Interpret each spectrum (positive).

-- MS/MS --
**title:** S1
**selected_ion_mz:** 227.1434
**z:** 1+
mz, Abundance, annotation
93.0701, 2, C7H9+ (C9H10O lost)
95.0857, 2, C7H11+ (C9H8O lost)
119.0857, 5, C9H11+ (C7H8O lost)
131.0857, 3, C10H11+ (C6H8O lost)
133.1012, 2, C10H13+ (C6H6O lost)
143.0858, 7, C11H11+ (C5H8O lost)
145.1015, 4, C11H13+ (C5H6O lost)
155.0859, 5, C12H11+ (C4H8O lost)
156.0930, 2, 
157.1015, 17, C12H13+ (C4H6O lost)
159.1176, 2, C12H15+ (C4H4O lost)
167.0861, 3, C13H11+ (C3H8O lost)
168.0932, 1, 
169.1014, 5, C13H13+ (C3H6O lost)
170.1087, 2, 
171.0805, 2, C12H11O+ (C4H8 lost)
171.1171, 9, C13H15+ (C3H4O lost)
179.0857, 4, C14H11+ (C2H8O lost)
181.1015, 3, C14H13+ (C2H6O lost)
183.1172, 19, C14H15+ (C2H4O lost)
184.1203, 2, 
185.0965, 10, C13H13O+ (C3H6 lost)
185.1327, 10, C14H17+ (C2H2O lost)
194.1095, 6, C15H14+•
199.1485, 10, C15H19+ (CO lost)
209.1329, 25, C16H17+ (H2O lost)
212.1201, 2, 
227.1437, 100, C16H19O+ precursor
ID: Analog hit: Dehydrocostus lactone | C=C1C(=O)OC2C1CCC(=C)C1CCC(=C)C12 | [M+H-H2O]+ | delta +14.0157 | +CH2. Ion formula C16H19O+. Most simply one more CH2 (methylated form or homolog), position undetermined. The formula is firmer than the structure. RT 246 s.

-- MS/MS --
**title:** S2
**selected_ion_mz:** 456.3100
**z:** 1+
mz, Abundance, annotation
56.0500, 10, C3H6N+
70.0655, 14, C4H8N+
72.0811, 8, C4H10N+
74.0604, 43, C3H8NO+
84.0447, 10, C4H6NO+
86.0968, 42, C5H12N+
95.0860, 6, C7H11+
102.0551, 42, C4H8NO2+
107.0857, 6, C8H11+
109.1010, 6, C8H13+
120.0658, 100, C4H10NO3+
133.1012, 10, C10H13+
143.0849, 7, C11H11+
157.1021, 7, C12H13+
159.1169, 7, C12H15+
171.1174, 8, C13H15+
185.1320, 8, C14H17+
202.1073, 10, C9H16NO4+
209.1329, 32, C16H17+
211.1475, 8, C16H19+
213.1642, 14, C16H21+
225.1652, 11, 
227.1436, 11, C16H19O+
227.1801, 9, C17H23+
319.2428, 30, C24H31+ (C4H11NO4 lost)
337.2530, 55, C24H33O+ (C4H9NO3 lost)
338.2562, 12, 
456.3114, 30, C28H42NO4+ precursor
ID: Composition C28H42NO4+; not identified further. Class: Steroids and steroid derivatives. (p = 0.98). RT 266 s.

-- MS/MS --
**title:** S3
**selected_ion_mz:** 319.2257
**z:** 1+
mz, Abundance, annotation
55.0548, 18, C4H7+
81.0702, 19, C6H9+
87.0440, 29, C4H7O2+
91.0546, 14, C7H7+
93.0702, 17, C7H9+
95.0857, 21, C7H11+
115.0390, 22, C5H7O3+
117.0693, 15, C9H9+
131.0856, 24, C10H11+ (C10H20O3 lost)
137.0594, 14, C8H9O2+ (C12H22O lost)
143.0856, 15, C11H11+ (C9H20O3 lost)
147.1173, 21, C11H15+ (C9H16O3 lost)
157.1013, 17, C12H13+ (C8H18O3 lost)
159.1177, 14, C12H15+ (C8H16O3 lost)
171.1176, 18, C13H15+ (C7H16O3 lost)
209.1324, 98, 
211.1472, 13, 
250.8159, 16, 
275.2016, 28, C18H27O2+ (C2H4O lost)
301.2171, 100, C20H29O2+ (H2O lost)
ID: Composition C20H31O3+; not identified further. (p = 0.95). RT 266 s.

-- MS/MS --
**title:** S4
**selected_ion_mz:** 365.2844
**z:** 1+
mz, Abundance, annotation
81.0700, 5, C6H9+
93.0699, 10, C7H9+
95.0857, 31, C7H11+
107.0858, 10, C8H11+
119.0858, 5, C9H11+
133.1013, 6, C10H13+
135.1171, 4, C10H15+
138.0553, 14, 
147.1172, 6, C11H15+
157.1019, 5, C12H13+
159.1169, 10, C12H15+
169.1002, 4, 
171.1178, 4, C13H15+ (C13H22O lost)
173.1318, 4, C13H17+ (C13H20O lost)
185.1325, 4, C14H17+ (C12H20O lost)
195.1176, 4, C15H15+ (C11H22O lost)
197.1327, 5, C15H17+ (C11H20O lost)
213.1648, 4, C16H21+ (C10H16O lost)
225.1657, 4, 
239.1798, 10, C18H23+ (C8H14O lost)
251.1800, 5, C19H23+ (C7H14O lost)
253.1956, 10, C19H25+ (C7H12O lost)
265.1953, 5, C20H25+ (C6H12O lost)
291.2113, 5, C22H27+ (C4H10O lost)
307.2409, 13, 
347.2733, 53, C26H35+ (H2O lost)
348.2769, 9, 
365.2846, 100, C26H37O+ precursor
ID: Ion formula probably C26H37O+. (p = 0.66). RT 267 s.
Possible structures (probability): C=C(C)C1CCC23CC=CC4C(C5(O)CCCC5)CCC42C=CC(C)=C3C1 as [M+H]+ (0.06) | CC(=O)CCCC(C)C1CCC2C3=CC=C4CC(O)CC(O)C4(C)C3CCC21C as [M+H-2H2O]+ (0.04) | none of these (0.90)

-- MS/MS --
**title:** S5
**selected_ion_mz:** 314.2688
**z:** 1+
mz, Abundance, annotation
55.0550, 2, 
60.0449, 100, C2H6NO+
67.0546, 4, 
69.0705, 2, 
71.0858, 2, 
72.0447, 10, C3H6NO+
81.0701, 9, C6H9+
93.0699, 9, C7H9+
95.0854, 4, C7H11+
105.0702, 2, 
105.0856, 2, 
107.0854, 3, 
109.1018, 3, 
117.0701, 3, 
119.0861, 3, 
121.1015, 3, 
131.0855, 3, 
133.1009, 2, 
135.1170, 2, 
147.1168, 2, 
161.1334, 3, 
181.9732, 2, 
278.2477, 9, C18H32NO+ (2 H2O lost)
296.2578, 16, C18H34NO2+ (H2O lost)
314.2690, 39, C18H36NO3+ precursor
ID: Composition C18H36NO3+; not identified further. (p = 1.00). RT 272 s.
Possible structures for C18H35NO3 [M+H]+ (probability): 12-[5-hydroxy-6-(hydroxymethyl)piperidin-2-yl]dodecan-2-one, CC(=O)CCCCCCCCCCC1CCC(O)C(CO)N1 (0.06) | Prosopinine, CCC(=O)CCCCCCCCCC1CCC(O)C(CO)N1 (0.05) | 12-[5-hydroxy-6-(hydroxymethyl)piperidin-2-yl]dodecan-6-one, CCCCCC(=O)CCCCCCC1CCC(O)C(CO)N1 (0.04) | none of these (0.85)

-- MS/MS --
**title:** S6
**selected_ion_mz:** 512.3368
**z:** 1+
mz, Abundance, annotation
60.0813, 5, C3H10N+
86.0967, 19, C5H12N+
104.1072, 93, C5H14NO+
125.0005, 6, C2H6O4P+
184.0736, 100, C5H15NO4P+
413.3423, 4, 
494.3263, 6, C24H49NO7P+ (H2O lost)
512.3362, 12, C24H51NO8P+ precursor
ID: Composition C24H51NO8P+; not identified further. Class: Glycerophospholipids. (p = 1.00). RT 305 s.

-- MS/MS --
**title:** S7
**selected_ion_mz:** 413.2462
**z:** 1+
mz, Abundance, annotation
60.0449, 100, C2H6NO+
67.0547, 6, C5H7+
69.0703, 24, C5H9+
79.0545, 5, C6H7+
81.0702, 54, C6H9+
85.0286, 16, C4H5O2+
93.0700, 16, C7H9+
95.0858, 39, C7H11+
107.0858, 8, C8H11+
109.1012, 33, C8H13+
111.1174, 6, C8H15+
121.1013, 18, C9H13+
122.0272, 6, C3H8NO2S+
123.1170, 20, C9H15+
132.0122, 9, C4H6NO2S+
133.1013, 8, C10H13+
135.1169, 17, C10H15+
145.1016, 6, C11H13+
149.1330, 35, C11H17+
159.1164, 6, C12H15+
162.0221, 6, C5H8NO3S+
173.1331, 5, C13H17+
175.0719, 15, C6H11N2O4+
191.0487, 40, 
209.0595, 75, 
215.1794, 5, C16H23+ (C5H14N2O4S lost)
227.1795, 6, C17H23+ (C4H14N2O4S lost)
395.2925, 7, 
ID: C21H37N2O4S+; most likely C21H36N2O4S as [M+H]+. No structure assigned. (p = 0.93). RT 308 s.
Possible structures for C21H36N2O4S [M+H]+ (probability): CC(C)=CCCC(C)=CCCC(C)=CCSCC(NC(=O)C(N)CO)C(=O)O (in silico) (0.21) | none of these (0.79)

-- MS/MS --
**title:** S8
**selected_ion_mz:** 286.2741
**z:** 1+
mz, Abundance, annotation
57.0704, 13, C4H9+
67.0546, 8, C5H7+
71.0861, 6, C5H11+
94.1257, 6, 
101.1201, 7, 
109.1015, 9, C8H13+ (C9H23NO2 lost)
238.2539, 11, C16H32N+ (CH4O2 lost)
268.2639, 100, C17H34NO+ (H2O lost)
ID: C17H36NO2+; most likely C17H35NO2 as [M+H]+. No structure assigned. Class: Organooxygen compounds. (p = 0.93). RT 330 s.

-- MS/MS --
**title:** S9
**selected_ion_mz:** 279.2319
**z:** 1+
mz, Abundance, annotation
55.0547, 9, C4H7+
67.0547, 75, C5H7+
69.0703, 20, C5H9+
71.0860, 13, C5H11+
79.0545, 13, C6H7+
81.0702, 100, C6H9+ (C12H22O2 lost)
83.0858, 13, C6H11+ (C12H20O2 lost)
85.1015, 10, C6H13+ (C12H18O2 lost)
86.0967, 11, 
93.0701, 19, C7H9+ (C11H22O2 lost)
95.0857, 100, C7H11+ (C11H20O2 lost)
97.1014, 9, C7H13+ (C11H18O2 lost)
99.0805, 10, C6H11O+ (C12H20O lost)
107.0856, 16, C8H11+ (C10H20O2 lost)
109.1015, 42, C8H13+ (C10H18O2 lost)
113.0962, 10, C7H13O+ (C11H18O lost)
121.1014, 22, C9H13+ (C9H18O2 lost)
123.1170, 22, C9H15+ (C9H16O2 lost)
133.1015, 10, C10H13+ (C8H18O2 lost)
135.1170, 16, C10H15+ (C8H16O2 lost)
137.1327, 23, C10H17+ (C8H14O2 lost)
149.0236, 9, 
149.1327, 14, C11H17+ (C7H14O2 lost)
173.1325, 11, 
184.0733, 14, 
240.1001, 12, 
261.2220, 16, C18H29O+ (H2O lost)
279.2321, 96, C18H31O2+ precursor
ID: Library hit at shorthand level: FA 18:2;O | C18H32O3 | [M+H-H2O]+. Compound class: fatty acid. RT 337 s.

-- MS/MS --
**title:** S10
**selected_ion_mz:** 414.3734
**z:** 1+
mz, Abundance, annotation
52.9936, 1, 
81.0700, 2, C6H9+
119.0858, 25, C9H11+
165.0910, 3, 
168.9980, 2, 
260.2012, 2, C17H26NO+ (C11H22 lost)
284.9767, 2, 
414.3735, 100, C28H48NO+ precursor
ID: Composition C28H48NO+; not identified further. (p = 0.95). RT 343 s.

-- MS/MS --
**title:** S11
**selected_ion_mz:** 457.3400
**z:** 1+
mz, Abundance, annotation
55.0549, 5, C4H7+
62.0606, 8, C2H8NO+
67.0547, 10, C5H7+
69.0701, 6, C5H9+
76.9709, 5, 
81.0704, 12, C6H9+
83.0859, 8, C6H11+
84.0810, 100, C5H10N+
85.0288, 5, C4H5O2+
86.0966, 5, C5H12N+
86.8803, 5, 
91.0546, 6, C7H7+
95.0857, 7, C7H11+
98.9844, 9, 
104.1073, 7, C5H14NO+
109.1014, 5, C8H13+
129.1026, 57, 
130.0867, 37, C6H12NO2+
146.9821, 45, 
147.1135, 11, C6H15N2O2+
155.0106, 24, 
173.0211, 6, 
213.0519, 5, 
237.9171, 5, 
311.2578, 21, C19H35O3+ (C9H10N2 lost)
435.2794, 5, 
440.4065, 5, 
457.3427, 21, C28H45N2O3+ precursor
ID: C28H45N2O3+; most likely C28H44N2O3 as [M+H]+. No structure assigned. Class: Fatty Acyls. (p = 0.91). RT 347 s.

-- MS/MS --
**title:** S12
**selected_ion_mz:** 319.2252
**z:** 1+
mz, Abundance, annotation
53.0393, 2, C4H5+
56.9655, 3, 
67.0548, 4, C5H7+
69.0703, 11, C5H9+
76.0560, 3, 
81.0703, 4, C6H9+
93.0699, 4, C7H9+
93.9383, 3, 
95.0854, 4, C7H11+
104.8703, 3, 
113.0595, 3, C6H9O2+
119.0856, 4, C9H11+
139.1124, 3, C9H15O+ (C9H17NaO2 lost)
147.0810, 5, C10H11O+ (C8H21NaO2 lost)
163.1122, 15, C11H15O+ (C7H17NaO2 lost)
165.0927, 3, 
189.0909, 4, 
319.2254, 100, C18H32NaO3+ precursor
ID: Composition C18H32NaO3+; not identified further. Another ion of the same compound would help confirm this. (p = 0.92). RT 404 s.

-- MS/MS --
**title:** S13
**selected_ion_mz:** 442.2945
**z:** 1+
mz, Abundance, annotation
57.0706, 4, 
95.0856, 9, C7H11+
119.0498, 6, C8H7O+
121.1008, 5, C9H13+
123.0439, 9, C7H7O2+
123.1166, 4, C9H15+
125.0917, 5, 
136.0759, 100, C8H10NO+
149.1325, 7, C11H17+
165.0549, 71, C9H9O3+
166.9572, 6, 
182.0814, 93, C9H12NO3+
238.9396, 5, 
391.0287, 5, 
ID: [M+H]+ of C27H39NO4. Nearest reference: FA 18:3 amide of tyrosine; the fit is partial. The chain is known only by its carbons and double bonds. (N-acyl amide). RT 406 s.

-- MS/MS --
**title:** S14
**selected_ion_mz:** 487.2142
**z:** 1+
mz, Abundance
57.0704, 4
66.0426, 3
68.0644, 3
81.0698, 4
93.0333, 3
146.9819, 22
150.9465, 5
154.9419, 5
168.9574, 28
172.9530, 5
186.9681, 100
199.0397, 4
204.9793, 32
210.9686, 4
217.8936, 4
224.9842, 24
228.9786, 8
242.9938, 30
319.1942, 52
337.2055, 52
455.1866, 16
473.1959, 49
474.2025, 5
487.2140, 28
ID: No annotation. RT 418 s.

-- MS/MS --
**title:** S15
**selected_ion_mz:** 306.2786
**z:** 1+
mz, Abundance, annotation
55.0547, 4, C4H7+
65.8884, 2, 
67.0545, 5, C5H7+
69.0702, 5, C5H9+
81.0701, 15, C6H9+
91.9177, 2, 
93.0703, 4, C7H9+
95.0857, 14, C7H11+
98.0605, 4, C5H8NO+
99.9839, 2, 
107.0856, 3, C8H11+ (C12H25NO lost)
109.1016, 5, C8H13+ (C12H23NO lost)
127.1016, 2, 
137.9262, 2, 
151.1125, 11, C10H15O+ (C10H21N lost)
163.1127, 2, C11H15O+ (C9H21N lost)
177.0007, 2, 
177.1269, 3, C12H17O+ (C8H19N lost)
186.9679, 5, 
209.9909, 3, 
235.1884, 3, 
242.9965, 3, 
291.9902, 3, 
306.2791, 100, C20H36NO+ precursor
ID: Composition C20H36NO+; not identified further. (p = 0.99). RT 419 s.

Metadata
Organism: Mus musculus
MS platform: Q Exactive
Study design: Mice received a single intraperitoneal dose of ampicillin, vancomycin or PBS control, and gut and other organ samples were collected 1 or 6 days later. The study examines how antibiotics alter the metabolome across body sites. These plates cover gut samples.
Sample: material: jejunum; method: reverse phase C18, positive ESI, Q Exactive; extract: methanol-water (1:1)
Title: ABX 3D Mouse Plates 1-16
Accession: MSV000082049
